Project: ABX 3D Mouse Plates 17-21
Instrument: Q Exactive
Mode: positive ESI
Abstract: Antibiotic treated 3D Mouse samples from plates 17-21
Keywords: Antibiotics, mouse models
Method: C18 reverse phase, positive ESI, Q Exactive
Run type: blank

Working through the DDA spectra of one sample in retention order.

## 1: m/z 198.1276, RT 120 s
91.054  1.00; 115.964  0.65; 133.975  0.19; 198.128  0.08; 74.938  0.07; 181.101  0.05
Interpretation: Ion formula C14H16N+; adduct and structure open. Likely class: Benzene and substituted derivatives. Confidence 0.97.
Peak formulas, by exact mass: 91.054: C7H7+ | 181.101: C14H13+ loss of NH3 | 198.128: precursor

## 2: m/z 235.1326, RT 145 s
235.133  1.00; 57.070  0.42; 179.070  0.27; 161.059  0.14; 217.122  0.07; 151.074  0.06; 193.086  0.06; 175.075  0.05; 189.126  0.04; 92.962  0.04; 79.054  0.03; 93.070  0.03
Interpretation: Ion formula C14H19O3+; adduct and structure open. Confidence 1.00.
Peak formulas, by exact mass: 57.070: C4H9+ | 79.054: C6H7+ | 93.070: C7H9+ | 161.059: C10H9O2+ loss of C4H10O | 175.075: C11H11O2+ loss of C3H8O | 179.070: C10H11O3+ loss of C4H8 | 193.086: C11H13O3+ loss of C3H6 | 217.122: C14H17O2+ loss of H2O | 235.133: precursor

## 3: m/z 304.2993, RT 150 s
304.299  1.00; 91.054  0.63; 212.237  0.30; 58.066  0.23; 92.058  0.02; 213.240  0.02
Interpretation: [M]+ of C21H38N: Benzododecinium, CCCCCCCCCCCC[N+](C)(C)Cc1ccccc1, or an isomer much like it. Likely class: Benzene and substituted derivatives. Confidence 0.96.
Peak formulas, by exact mass: 58.066: C3H8N+ | 91.054: C7H7+ | 212.237: C14H30N+ loss of C7H8 | 304.299: precursor
Structure candidates for C21H38N [M]+, most likely first: 0.48 Benzododecinium, CCCCCCCCCCCC[N+](C)(C)Cc1ccccc1 | 0.52 other

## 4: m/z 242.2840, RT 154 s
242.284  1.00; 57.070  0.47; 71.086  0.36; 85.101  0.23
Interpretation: Ion formula C16H36N+; adduct and structure open. Likely class: Organonitrogen compounds. Confidence 1.00.
Peak formulas, by exact mass: 57.070: C4H9+ | 71.086: C5H11+ | 85.101: C6H13+ | 242.284: precursor

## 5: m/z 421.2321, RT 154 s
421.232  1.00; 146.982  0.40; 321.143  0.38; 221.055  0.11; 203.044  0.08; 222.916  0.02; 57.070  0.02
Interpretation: Ion C18H39NaO7P+, likely [M+Na]+ of C18H39O7P; structure open. Likely class: Organic phosphoric acids and derivatives. Confidence 1.00.
Peak formulas, by exact mass: 146.982: C2H5NaO4P+ | 203.044: C6H13NaO4P+ | 221.055: C6H15NaO5P+ | 321.143: C12H27NaO6P+ | 421.232: precursor

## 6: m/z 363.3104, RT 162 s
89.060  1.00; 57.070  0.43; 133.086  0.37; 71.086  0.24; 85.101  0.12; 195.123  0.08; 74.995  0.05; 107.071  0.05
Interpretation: Formula C20H42O5, ion [M+H]+. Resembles 3,6,9,12-Tetraoxatetracosan-1-ol (CCCCCCCCCCCCOCCOCCOCCOCCO) but not peak for peak; possibly an isomer. Branching and double-bond position are not determined by this spectrum.
Peak formulas, by exact mass: 57.070: C4H9+ | 71.086: C5H11+ | 85.101: C6H13+ | 107.071: C4H11O3+ | 195.123: C8H19O5+

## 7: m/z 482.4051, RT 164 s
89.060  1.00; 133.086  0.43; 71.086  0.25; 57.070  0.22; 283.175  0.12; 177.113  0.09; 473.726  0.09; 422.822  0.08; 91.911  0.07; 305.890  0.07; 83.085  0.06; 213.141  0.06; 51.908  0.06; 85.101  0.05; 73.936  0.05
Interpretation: Ion C25H56NO7+, likely [M+NH4]+ of C25H52O7; structure open. Likely class: Organooxygen compounds. Confidence 0.96.
Peak formulas, by exact mass: 57.070: C4H9+ | 71.086: C5H11+ | 83.085: C6H11+ | 85.101: C6H13+ | 283.175: C12H27O7+
Structure candidates for C25H52O7 [M+NH4]+, most likely first: 0.30 CCCCCCCCCCCCCOCCOCCOCCOCCOCCOCCO | 0.11 CC(C)CCCCCCCCCCOCCOCCOCCOCCOCCOCCO | 0.59 other

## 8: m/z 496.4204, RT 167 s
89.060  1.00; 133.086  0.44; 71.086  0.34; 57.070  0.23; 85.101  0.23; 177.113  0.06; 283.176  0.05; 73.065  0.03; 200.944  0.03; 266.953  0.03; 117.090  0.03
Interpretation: Ion C26H58NO7+, likely [M+NH4]+ of C26H54O7; structure open. Likely class: Organooxygen compounds. Confidence 0.99.
Peak formulas, by exact mass: 57.070: C4H9+ | 71.086: C5H11+ | 85.101: C6H13+ | 283.176: C12H27O7+
Structure candidates for C26H54O7 [M+NH4]+, most likely first: 0.57 3,6,9,12,15,18-Hexaoxadotriacontan-1-ol, CCCCCCCCCCCCCCOCCOCCOCCOCCOCCOCCO | 0.43 other

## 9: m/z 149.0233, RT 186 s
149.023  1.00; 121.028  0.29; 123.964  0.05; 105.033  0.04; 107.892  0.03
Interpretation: Ion formula C8H5O3+; adduct and structure open. Confidence 0.99.
Peak formulas, by exact mass: 105.033: C7H5O+ loss of CO2 | 121.028: C7H5O2+ loss of CO | 149.023: precursor

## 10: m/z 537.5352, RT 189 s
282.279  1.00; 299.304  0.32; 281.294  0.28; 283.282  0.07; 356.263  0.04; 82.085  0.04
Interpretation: Ion C34H69N2O2+, likely [M+H]+ of C34H68N2O2; structure open. Likely class: Fatty Acyls. Confidence 1.00.
Peak formulas, by exact mass: 281.294: C18H37N2+ | 282.279: C18H36NO+
Structure candidates for C34H68N2O2 [M+H]+, most likely first: 0.51 N-[2-(hexadecanoylamino)ethyl]hexadecanamide, CCCCCCCCCCCCCCCC(=O)NCCNC(=O)CCCCCCCCCCCCCCC | 0.49 other

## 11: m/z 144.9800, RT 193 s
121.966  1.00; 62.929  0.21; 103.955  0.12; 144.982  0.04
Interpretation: No confident match or formula.

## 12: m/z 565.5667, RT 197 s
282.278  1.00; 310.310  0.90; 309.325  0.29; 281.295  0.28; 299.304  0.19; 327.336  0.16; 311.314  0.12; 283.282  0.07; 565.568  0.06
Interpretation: Ion C36H73N2O2+, likely [M+H]+ of C36H72N2O2; structure open. Likely class: Fatty Acyls. Confidence 0.99.
Peak formulas, by exact mass: 281.295: C18H37N2+ | 282.278: C18H36NO+ | 299.304: C18H39N2O+ | 309.325: C20H41N2+ | 310.310: C20H40NO+ | 327.336: C20H43N2O+ | 565.568: precursor
Structure candidates for C36H72N2O2 [M+H]+, most likely first: 0.55 N-[2-(hexadecanoylamino)ethyl]octadecanamide, CCCCCCCCCCCCCCCCCC(=O)NCCNC(=O)CCCCCCCCCCCCCCC | 0.45 other

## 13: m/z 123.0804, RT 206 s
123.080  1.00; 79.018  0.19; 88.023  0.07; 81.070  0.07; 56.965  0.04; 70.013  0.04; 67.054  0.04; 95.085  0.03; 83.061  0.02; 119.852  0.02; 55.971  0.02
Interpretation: Ion C8H11O+, likely [M+H]+ of C8H10O; structure open. Confidence 0.97.
Peak formulas, by exact mass: 67.054: C5H7+ loss of C3H4O | 79.018: C5H3O+ loss of C3H8 | 81.070: C6H9+ loss of C2H2O | 95.085: C7H11+ loss of CO | 123.080: precursor

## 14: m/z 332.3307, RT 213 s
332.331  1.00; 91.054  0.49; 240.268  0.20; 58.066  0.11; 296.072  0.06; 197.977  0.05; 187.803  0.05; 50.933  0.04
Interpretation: [M]+ of C23H42N: Benzyl-dimethyl-tetradecylammonium, CCCCCCCCCCCCCC[N+](C)(C)Cc1ccccc1, or an isomer much like it. Likely class: Benzene and substituted derivatives. Confidence 0.94.
Peak formulas, by exact mass: 58.066: C3H8N+ | 91.054: C7H7+ | 240.268: C16H34N+ loss of C7H8 | 332.331: precursor
Structure candidates for C23H42N [M]+, most likely first: 0.47 Benzyl-dimethyl-tetradecylammonium, CCCCCCCCCCCCCC[N+](C)(C)Cc1ccccc1 | 0.53 other

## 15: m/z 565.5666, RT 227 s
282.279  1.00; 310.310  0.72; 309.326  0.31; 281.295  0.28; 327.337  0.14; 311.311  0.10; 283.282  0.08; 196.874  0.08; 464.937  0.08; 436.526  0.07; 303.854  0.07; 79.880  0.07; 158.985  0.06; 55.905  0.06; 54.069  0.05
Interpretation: Ion C36H73N2O2+, likely [M+H]+ of C36H72N2O2; structure open. Confidence 0.97.
Peak formulas, by exact mass: 281.295: C18H37N2+ | 282.279: C18H36NO+ | 309.326: C20H41N2+ | 310.310: C20H40NO+ | 327.337: C20H43N2O+
Structure candidates for C36H72N2O2 [M+H]+, most likely first: 0.53 N-[2-(hexadecanoylamino)ethyl]octadecanamide, CCCCCCCCCCCCCCCCCC(=O)NCCNC(=O)CCCCCCCCCCCCCCC | 0.47 other

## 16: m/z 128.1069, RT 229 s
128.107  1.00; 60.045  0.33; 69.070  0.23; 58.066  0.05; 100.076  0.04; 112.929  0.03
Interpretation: Ion formula C7H14NO+; adduct and structure open. Confidence 1.00.
Peak formulas, by exact mass: 58.066: C3H8N+ loss of C4H6O | 60.045: C2H6NO+ loss of C5H8 | 69.070: C5H9+ loss of C2H5NO | 100.076: C5H10NO+ loss of C2H4 | 128.107: precursor
Structure candidates for C7H13NO [M+H]+, most likely first: 0.09 N-cyclopentylacetamide, CC(=O)NC1CCCC1 | 0.04 2,4,4-trimethyl-5,6-dihydro-1,3-oxazine, CC1=NC(C)(C)CCO1 | 0.87 other

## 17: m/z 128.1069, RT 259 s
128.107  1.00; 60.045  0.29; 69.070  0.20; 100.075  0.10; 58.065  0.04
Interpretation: Ion formula C7H14NO+; adduct and structure open. Confidence 1.00.
Peak formulas, by exact mass: 58.065: C3H8N+ loss of C4H6O | 60.045: C2H6NO+ loss of C5H8 | 69.070: C5H9+ loss of C2H5NO | 100.075: C5H10NO+ loss of C2H4 | 128.107: precursor
Structure candidates for C7H13NO [M+H]+, most likely first: 0.09 N-cyclopentylacetamide, CC(=O)NC1CCCC1 | 0.04 2,4,4-trimethyl-5,6-dihydro-1,3-oxazine, CC1=NC(C)(C)CCO1 | 0.87 other

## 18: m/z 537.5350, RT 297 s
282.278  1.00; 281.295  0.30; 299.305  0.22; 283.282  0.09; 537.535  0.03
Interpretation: Ion C34H69N2O2+, likely [M+H]+ of C34H68N2O2; structure open. Likely class: Fatty Acyls. Confidence 1.00.
Peak formulas, by exact mass: 281.295: C18H37N2+ | 282.278: C18H36NO+ | 299.305: C18H39N2O+ | 537.535: precursor
Structure candidates for C34H68N2O2 [M+H]+, most likely first: 0.51 N-[2-(hexadecanoylamino)ethyl]hexadecanamide, CCCCCCCCCCCCCCCC(=O)NCCNC(=O)CCCCCCCCCCCCCCC | 0.49 other

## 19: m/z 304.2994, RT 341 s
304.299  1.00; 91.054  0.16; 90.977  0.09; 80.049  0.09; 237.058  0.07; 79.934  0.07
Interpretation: Ion formula C21H38N+; adduct and structure open. Likely class: Benzene and substituted derivatives. Confidence 0.99.
Peak formulas, by exact mass: 80.049: C5H6N+ | 91.054: C7H7+ | 304.299: precursor

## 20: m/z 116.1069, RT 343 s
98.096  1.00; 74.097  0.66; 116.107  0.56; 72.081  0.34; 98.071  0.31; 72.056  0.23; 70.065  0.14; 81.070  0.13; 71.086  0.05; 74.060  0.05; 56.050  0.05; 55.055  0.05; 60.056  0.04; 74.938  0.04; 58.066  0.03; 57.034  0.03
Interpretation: Ion formula C6H14NO+; adduct and structure open. Likely class: Organooxygen compounds. Confidence 1.00.
Peak formulas, by exact mass: 55.055: C4H7+ loss of C2H7NO | 56.050: C3H6N+ loss of C3H8O | 70.065: C4H8N+ loss of C2H6O | 71.086: C5H11+ loss of CH3NO | 72.081: C4H10N+ loss of C2H4O | 74.097: C4H12N+ loss of C2H2O | 81.070: C6H9+ loss of H2O + NH3 | 98.096: C6H12N+ loss of H2O | 116.107: precursor

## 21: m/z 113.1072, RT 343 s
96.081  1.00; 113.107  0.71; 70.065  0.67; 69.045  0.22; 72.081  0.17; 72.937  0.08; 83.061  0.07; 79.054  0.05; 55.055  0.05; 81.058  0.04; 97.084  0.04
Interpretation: Ion C6H13N2+, likely [M+H]+ of C6H12N2; structure open. Confidence 0.97.
Peak formulas, by exact mass: 55.055: C4H7+ loss of C2H6N2 | 69.045: C3H5N2+ loss of C3H8 | 70.065: C4H8N+ loss of C2H5N | 72.081: C4H10N+ loss of C2H3N | 83.061: C4H7N2+ loss of C2H6 | 96.081: C6H10N+ loss of NH3 | 113.107: precursor

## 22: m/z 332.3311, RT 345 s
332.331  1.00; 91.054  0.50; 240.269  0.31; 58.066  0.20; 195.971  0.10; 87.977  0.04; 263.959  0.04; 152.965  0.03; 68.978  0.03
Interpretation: [M]+ of C23H42N: Benzyl-dimethyl-tetradecylammonium, CCCCCCCCCCCCCC[N+](C)(C)Cc1ccccc1, or an isomer much like it. Likely class: Benzene and substituted derivatives. Confidence 0.97.
Peak formulas, by exact mass: 58.066: C3H8N+ | 91.054: C7H7+ | 240.269: C16H34N+ loss of C7H8 | 332.331: precursor
Structure candidates for C23H42N [M]+, most likely first: 0.49 Benzyl-dimethyl-tetradecylammonium, CCCCCCCCCCCCCC[N+](C)(C)Cc1ccccc1 | 0.51 other

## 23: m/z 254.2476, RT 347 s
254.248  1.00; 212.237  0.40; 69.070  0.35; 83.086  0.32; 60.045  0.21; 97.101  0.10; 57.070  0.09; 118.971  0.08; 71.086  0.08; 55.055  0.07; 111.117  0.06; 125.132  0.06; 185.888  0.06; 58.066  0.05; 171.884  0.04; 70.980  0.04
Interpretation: Ion formula C16H32NO+; adduct and structure open. Confidence 1.00.
Peak formulas, by exact mass: 55.055: C4H7+ | 57.070: C4H9+ | 58.066: C3H8N+ | 60.045: C2H6NO+ | 69.070: C5H9+ | 71.086: C5H11+ | 83.086: C6H11+ | 97.101: C7H13+ | 111.117: C8H15+ | 125.132: C9H17+ | 212.237: C14H30N+ loss of C2H2O | 254.248: precursor

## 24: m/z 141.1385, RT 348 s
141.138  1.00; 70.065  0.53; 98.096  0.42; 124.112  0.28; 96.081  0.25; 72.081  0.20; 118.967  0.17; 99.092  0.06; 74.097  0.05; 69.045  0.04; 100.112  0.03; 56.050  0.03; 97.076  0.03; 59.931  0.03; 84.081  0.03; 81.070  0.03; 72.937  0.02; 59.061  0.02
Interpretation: Ion C8H17N2+, likely [M+H]+ of C8H16N2; structure open. Confidence 0.73.
Peak formulas, by exact mass: 56.050: C3H6N+ loss of C5H11N | 59.061: C2H7N2+ loss of C6H10 | 69.045: C3H5N2+ loss of C5H12 | 70.065: C4H8N+ loss of C4H9N | 72.081: C4H10N+ loss of C4H7N | 74.097: C4H12N+ loss of C4H5N | 81.070: C6H9+ loss of C2H8N2 | 84.081: C5H10N+ loss of C3H7N | 96.081: C6H10N+ loss of C2H7N | 97.076: C5H9N2+ loss of C3H8 | 98.096: C6H12N+ loss of C2H5N | 99.092: C5H11N2+ loss of C3H6 | 100.112: C6H14N+ loss of C2H3N | 124.112: C8H14N+ loss of NH3 | 141.138: precursor

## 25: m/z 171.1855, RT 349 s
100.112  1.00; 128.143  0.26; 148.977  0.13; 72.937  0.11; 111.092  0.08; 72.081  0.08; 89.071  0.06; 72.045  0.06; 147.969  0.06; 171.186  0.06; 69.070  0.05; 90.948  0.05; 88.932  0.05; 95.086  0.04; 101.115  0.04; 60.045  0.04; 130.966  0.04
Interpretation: Ion formula C10H23N2+; adduct and structure open. Confidence 0.98.
Peak formulas, by exact mass: 69.070: C5H9+ | 72.081: C4H10N+ loss of C6H13N | 100.112: C6H14N+ loss of C4H9N | 128.143: C8H18N+ loss of C2H5N | 171.186: precursor

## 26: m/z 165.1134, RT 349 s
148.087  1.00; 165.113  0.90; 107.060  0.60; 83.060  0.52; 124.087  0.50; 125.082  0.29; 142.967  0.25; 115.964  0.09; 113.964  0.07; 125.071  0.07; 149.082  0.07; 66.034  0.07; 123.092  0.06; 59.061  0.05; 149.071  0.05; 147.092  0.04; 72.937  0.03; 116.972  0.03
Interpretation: Ion formula C8H13N4+; adduct and structure open. Confidence 1.00.
Peak formulas, by exact mass: 59.061: C2H7N2+ | 66.034: C4H4N+ loss of C4H9N3 | 83.060: C4H7N2+ loss of C4H6N2 | 107.060: C6H7N2+ loss of C2H6N2 | 123.092: C7H11N2+ loss of CH2N2 | 124.087: C6H10N3+ loss of C2H3N | 125.082: C5H9N4+ loss of C3H4 | 148.087: C8H10N3+ loss of NH3 | 149.082: C7H9N4+ loss of CH4 | 165.113: precursor

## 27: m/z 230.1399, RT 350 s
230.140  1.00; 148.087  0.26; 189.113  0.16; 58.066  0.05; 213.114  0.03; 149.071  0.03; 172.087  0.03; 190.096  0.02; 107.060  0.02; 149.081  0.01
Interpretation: Ion formula C12H16N5+; adduct and structure open. Likely class: Diazines. Confidence 1.00.
Peak formulas, by exact mass: 58.066: C3H8N+ | 107.060: C6H7N2+ | 148.087: C8H10N3+ loss of C4H6N2 | 172.087: C10H10N3+ loss of C2H6N2 | 189.113: C10H13N4+ loss of C2H3N | 213.114: C12H13N4+ loss of NH3 | 230.140: precursor

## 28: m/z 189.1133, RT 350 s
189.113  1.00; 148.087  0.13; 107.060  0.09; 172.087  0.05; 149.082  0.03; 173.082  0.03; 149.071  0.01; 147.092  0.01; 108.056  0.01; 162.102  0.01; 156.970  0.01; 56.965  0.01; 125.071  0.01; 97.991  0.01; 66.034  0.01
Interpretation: Ion formula C10H13N4+; adduct and structure open. May be an in-source fragment. Confidence 1.00. May be an in-source fragment of 27.
Peak formulas, by exact mass: 66.034: C4H4N+ | 107.060: C6H7N2+ loss of C4H6N2 | 108.056: C5H6N3+ loss of C5H7N | 147.092: C9H11N2+ loss of CH2N2 | 148.087: C8H10N3+ loss of C2H3N | 149.082: C7H9N4+ loss of C3H4 | 162.102: C9H12N3+ loss of HCN | 172.087: C10H10N3+ loss of NH3 | 173.082: C9H9N4+ loss of CH4 | 189.113: precursor

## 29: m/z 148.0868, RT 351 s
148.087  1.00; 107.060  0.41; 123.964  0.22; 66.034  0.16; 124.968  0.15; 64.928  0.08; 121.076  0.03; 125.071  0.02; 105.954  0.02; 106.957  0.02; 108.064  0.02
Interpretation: Ion formula C8H10N3+; adduct and structure open. Confidence 1.00.
Peak formulas, by exact mass: 66.034: C4H4N+ loss of C4H6N2 | 107.060: C6H7N2+ loss of C2H3N | 121.076: C7H9N2+ loss of HCN | 148.087: precursor
